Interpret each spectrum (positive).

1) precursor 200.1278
strong (>30%): 154.1224 [C9H16NO+] 200.1277 [C10H18NO3+ precursor]
medium (5-30%): 95.0869 [C7H11+] 112.1116 [C7H14N+] 155.1233
Assignment: Likely formula C10H17NO3 ([M+H]+, ion C10H18NO3+). Class: Carboxylic acids and derivatives. Estimated probability 0.98. Retention 2.1 min.
Ranked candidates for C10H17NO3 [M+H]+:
  4-(acetamidomethyl)cyclohexane-1-carboxylic acid, CC(=O)NCC1CCC(C(=O)O)CC1: 27%
  1-acetamido-4-methylcyclohexane-1-carboxylic acid, CC(=O)NC1(C(=O)O)CCC(C)CC1: 7%
  2-acetamido-2-cyclohexylacetic acid, CC(=O)NC(C(=O)O)C1CCCCC1: 6%
  not listed: 60%

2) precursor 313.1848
strong (>30%): 313.1856 [C13H29O8+ precursor]
medium (5-30%): 89.0600 [C4H9O2+] 101.0589 [C5H9O2+] 133.0861 [C6H13O3+] 145.0860 [C7H13O3+] 151.0987 163.0966 [C7H15O4+] 207.1233 [C9H19O5+] 276.9109
weak (<5%): 119.0714 [C5H11O3+] 133.0561 145.0279 146.0865 177.1118 [C8H17O4+] 184.1274 189.1107 195.1189 196.1298 197.1217 209.1266 225.1356 [C9H21O6+] 251.1432 252.8992 259.9070 269.1569 [C11H25O7+] 277.0911 294.9199 295.1745 [C13H27O7+]
Assignment: Likely formula C13H28O8 ([M+H]+, ion C13H29O8+). Class: Glycerolipids. Estimated probability 0.95. Retention 1.9 min.
Ranked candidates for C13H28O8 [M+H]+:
  OCCOCCOCCOCC(O)COCCOCCO (in silico): 10%
  pentaerythritol ethoxylate (3/4 EO/OH), OCCOCC(COCCO)(COCCO)COCCO: 6%
  OCCOCCOCCOCCOCC(O)COCCO (in silico): 3%
  not listed: 81%

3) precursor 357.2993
strong (>30%): 247.2433 [C18H31+] 265.2519 [C18H33O+] 339.2885 [C21H39O3+]
medium (5-30%): 95.0849 [C7H11+] 97.1034 109.1022 [C8H13+] 121.1006 [C9H13+] 135.1193 149.1331 [C11H17+] 171.1402 248.2439 266.2563 283.2629 [C18H35O2+] 340.2893 357.3006 [C21H41O4+ precursor]
weak (<5%): 107.0856 [C8H11+] 123.1171 [C9H15+] 136.1194 157.1283 166.1662 267.2596
Assignment: C21H40O4, [M+H]+: MG 18:1 or an isomer (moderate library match). Class: monoacylglycerol. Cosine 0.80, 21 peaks. Retention 7.3 min.

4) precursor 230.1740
strong (>30%): 230.1753 [C12H24NO3+ precursor]
medium (5-30%): 95.0875 [C7H11+] 112.1109 [C7H14N+] 140.1075 [C8H14NO+] 141.0916 [C8H13O2+] 158.1162 [C8H16NO2+]
weak (<5%): 113.1043 123.0835 140.1356 141.1274 [C9H17O+] 194.9087 212.1597
Assignment: Likely formula C12H23NO3 ([M+H]+, ion C12H24NO3+). Class: Carboxylic acids and derivatives. Estimated probability 0.87. Retention 1.9 min.

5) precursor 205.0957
strong (>30%): 188.0701 [C11H10NO2+]
medium (5-30%): 132.0803 [C9H10N+] 139.0536 146.0612 [C9H8NO+] 170.0620 [C11H8NO+] 189.0748 205.0961 [C11H13N2O2+ precursor]
weak (<5%): 117.0483 130.0685
Assignment: Tryptophan, C11H12N2O2, [M+H]+, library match (level 2). SMILES NC(Cc1c[nH]c2ccccc12)C(=O)O Ambiguous: O=C(O)CNCc1c[nH]c2ccccc12 fits too. Belongs to Indoles and derivatives. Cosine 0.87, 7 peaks. Retention 1.0 min.

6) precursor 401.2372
strong (>30%): 133.0856 [C6H13O3+] 401.2377 [C17H37O10+ precursor]
medium (5-30%): 89.0599 [C4H9O2+] 101.0584 [C5H9O2+] 145.0855 [C7H13O3+] 177.1111 [C8H17O4+] 189.1131 [C9H17O4+] 195.1233 [C8H19O5+]
weak (<5%): 99.0435 [C5H7O2+] 151.0986 163.1006 189.1698 207.1242 [C9H19O5+] 221.1369 [C10H21O5+] 233.1384 239.1465 [C10H23O6+] 251.1502 [C11H23O6+] 295.1728 [C13H27O7+] 313.1880 [C13H29O8+] 357.2095 [C15H33O9+] 383.2302 [C17H35O9+] 399.1682
Assignment: The ion is C17H37O10+. Estimated probability 0.98. Retention 2.4 min.

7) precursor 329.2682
strong (>30%): 219.2116 [C16H27+] 237.2217 [C16H29O+] 311.2573 [C19H35O3+] 329.2679 [C19H37O4+ precursor]
medium (5-30%): 97.1016 [C7H13+] 103.0394 [C4H7O3+] 111.0803 [C7H11O+] 121.1027 [C9H13+] 123.1196 135.1187 [C10H15+] 149.1332 [C11H17+] 220.2129 238.2246 255.2298 [C16H31O2+] 256.2392 312.2635
weak (<5%): 81.0718 [C6H9+] 97.0659 [C6H9O+] 137.1322 [C10H17+] 163.1488 [C12H19+]
Assignment: The ion is C19H37O4+. Estimated probability 1.00. Retention 6.7 min.

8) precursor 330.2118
strong (>30%): 313.1850 [C13H29O8+]
medium (5-30%): 101.0600 [C5H9O2+] 314.1915
weak (<5%): 176.0705 207.1225 312.9326 313.1444
Assignment: The ion is C13H32NO8+. Another ion of the same compound would help confirm this. Estimated probability 0.95. Retention 1.9 min.

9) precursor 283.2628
strong (>30%): 95.0842 [C7H11+] 111.1194 157.1192 181.1617 247.2413 [C18H31+] 265.2537 [C18H33O+] 266.2581 283.2605 [C18H35O2+ precursor]
medium (5-30%): 81.0698 [C6H9+] 97.0662 [C6H9O+] 97.0992 99.1135 107.0841 [C8H11+] 121.0976 123.1145 129.0909 [C7H13O2+] 135.1172 [C10H15+] 139.1106 [C9H15O+] 143.1080 [C8H15O2+] 149.1320 [C11H17+] 163.1475 167.1413 [C11H19O+] 186.1583 195.1726 [C13H23O+] 205.1913 223.2372 227.2037 248.2392
Assignment: The ion is C18H35O2+. Estimated probability 1.00. Retention 6.4 min.

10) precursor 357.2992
strong (>30%): 265.2509 [C18H33O+] 339.2893 [C21H39O3+] 357.2984 [C21H41O4+ precursor]
medium (5-30%): 93.0700 [C7H9+] 97.0644 [C6H9O+] 107.0856 [C8H11+] 109.1001 [C8H13+] 111.1172 [C8H15+] 121.0996 [C9H13+] 123.1161 [C9H15+] 139.1087 165.1624 [C12H21+] 167.1432 [C11H19O+] 177.1656 [C13H21+] 195.1719 226.0551 247.2406 [C18H31+] 266.2517 271.9149 283.2676 340.2929
weak (<5%): 95.0850 [C7H11+] 125.0992 151.1458 283.3384
Assignment: C21H40O4, [M+H]+: MG 18:1 or an isomer (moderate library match). Class: monoacylglycerol. Retention 7.3 min.

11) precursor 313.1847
strong (>30%): 313.1844 [C13H29O8+ precursor]
medium (5-30%): 101.0603 [C5H9O2+] 133.0868 [C6H13O3+] 145.0856 [C7H13O3+] 151.0954 [C6H15O4+] 163.0935 207.1266 225.1319 [C9H21O6+] 269.1600 [C11H25O7+]
weak (<5%): 89.0584 [C4H9O2+] 99.0460 [C5H7O2+] 102.0601 107.0713 [C4H11O3+] 119.0695 [C5H11O3+] 132.0110 146.0879 177.1140 [C8H17O4+] 181.1090 [C7H17O5+] 184.1290 189.1148 217.1148 251.1443 258.8908 270.1645 276.9077 294.9188 295.9183 296.9226
Assignment: Likely formula C13H28O8 ([M+H]+, ion C13H29O8+). Class: Glycerolipids. Estimated probability 0.96. Retention 1.9 min.
Ranked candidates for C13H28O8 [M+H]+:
  OCCOCCOCCOCC(O)COCCOCCO (in silico): 10%
  pentaerythritol ethoxylate (3/4 EO/OH), OCCOCC(COCCO)(COCCO)COCCO: 6%
  OCCOCCOCCOCCOCC(O)COCCO (in silico): 3%
  not listed: 81%

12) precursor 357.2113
strong (>30%): 133.0862 [C6H13O3+] 357.2110 [C15H33O9+ precursor]
medium (5-30%): 89.0597 [C4H9O2+] 101.0595 [C5H9O2+] 145.0870 [C7H13O3+] 163.0969 [C7H15O4+] 177.1106 [C8H17O4+] 195.1244 [C8H19O5+] 207.1235 [C9H19O5+] 269.1603 [C11H25O7+]
weak (<5%): 90.0685 107.0702 [C4H11O3+] 146.0868 151.0945 156.1019 164.0989 189.1140 [C9H17O4+] 190.1134 196.1248 233.1377 239.1373 251.1461 252.1517 270.1630 272.0630 295.1761 [C13H27O7+] 296.1855 313.1882 [C13H29O8+]
Assignment: Likely formula C15H32O9 ([M+H]+, ion C15H33O9+). Estimated probability 0.97. Retention 2.2 min.
Ranked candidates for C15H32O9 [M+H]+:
  1,3-bis[2-[2-(2-hydroxyethoxy)ethoxy]ethoxy]propan-2-ol, OCCOCCOCCOCC(O)COCCOCCOCCO: 8%
  OCCOCCOCC(COCCOCCO)OCCOCCO: 8%
  OCCOCCOCCOCCOCCOCCOCC(O)CO: 4%
  not listed: 80%

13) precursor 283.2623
strong (>30%): 247.2417 [C18H31+] 265.2528 [C18H33O+] 283.2638 [C18H35O2+ precursor]
medium (5-30%): 83.0850 [C6H11+] 85.0999 [C6H13+] 97.0640 [C6H9O+] 97.1000 [C7H13+] 107.0847 [C8H11+] 111.0801 [C7H11O+] 124.1219 125.0962 [C8H13O+] 129.0929 [C7H13O2+] 135.1165 [C10H15+] 139.1104 [C9H15O+] 149.1313 [C11H17+] 151.1486 [C11H19+] 153.1273 [C10H17O+] 163.1459 167.1434 [C11H19O+] 171.1403 185.1542 [C11H21O2+] 191.1802 192.1805 199.1731 213.1846 [C13H25O2+] 223.2121 227.1990 [C14H27O2+] 266.2619
Assignment: Tentative composition C18H35O2+. Estimated probability 0.80. Retention 7.7 min.

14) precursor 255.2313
strong (>30%): 219.2097 [C16H27+] 237.2209 [C16H29O+] 255.2301 [C16H31O2+ precursor]
medium (5-30%): 81.0679 85.1016 [C6H13+] 93.0700 [C7H9+] 95.0851 [C7H11+] 97.0660 [C6H9O+] 107.0860 [C8H11+] 109.1010 [C8H13+] 111.1161 [C8H15+] 115.0734 121.0994 [C9H13+] 123.1178 [C9H15+] 129.0901 [C7H13O2+] 135.1181 [C10H15+] 139.1119 [C9H15O+] 143.1047 149.1309 153.1251 163.1459 167.1450 [C11H19O+] 177.1647 [C13H21+] 185.1526 [C11H21O2+] 199.1684 [C12H23O2+] 220.2115 231.0906 238.2242
Assignment: The ion is C16H31O2+. Estimated probability 1.00. Retention 7.2 min.

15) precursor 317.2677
strong (>30%): 299.2579 [C18H35O3+]
medium (5-30%): 95.0833 107.0871 [C8H11+] 109.1019 [C8H13+] 111.1168 [C8H15+] 123.1172 [C9H15+] 125.1304 137.1300 142.0929 151.0719 151.0952 [C6H15O4+] 151.1456 152.1502 165.1664 207.2097 [C15H27+] 217.0747 225.2247 226.1972 226.2225 281.2416 286.8951 290.8994 299.1746 300.2577 315.1779
Assignment: Likely formula C18H36O4 ([M+H]+, ion C18H37O4+). Estimated probability 0.98. Retention 6.7 min.

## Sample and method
Sample origin: Homo sapiens
MS platform: maXis
Sample: clinical group: healthy; extract: ethanol-water 1:1; material: facial skin swab; method: C18 reverse phase, ESI positive, maXis
Title: Shiseido skin samples
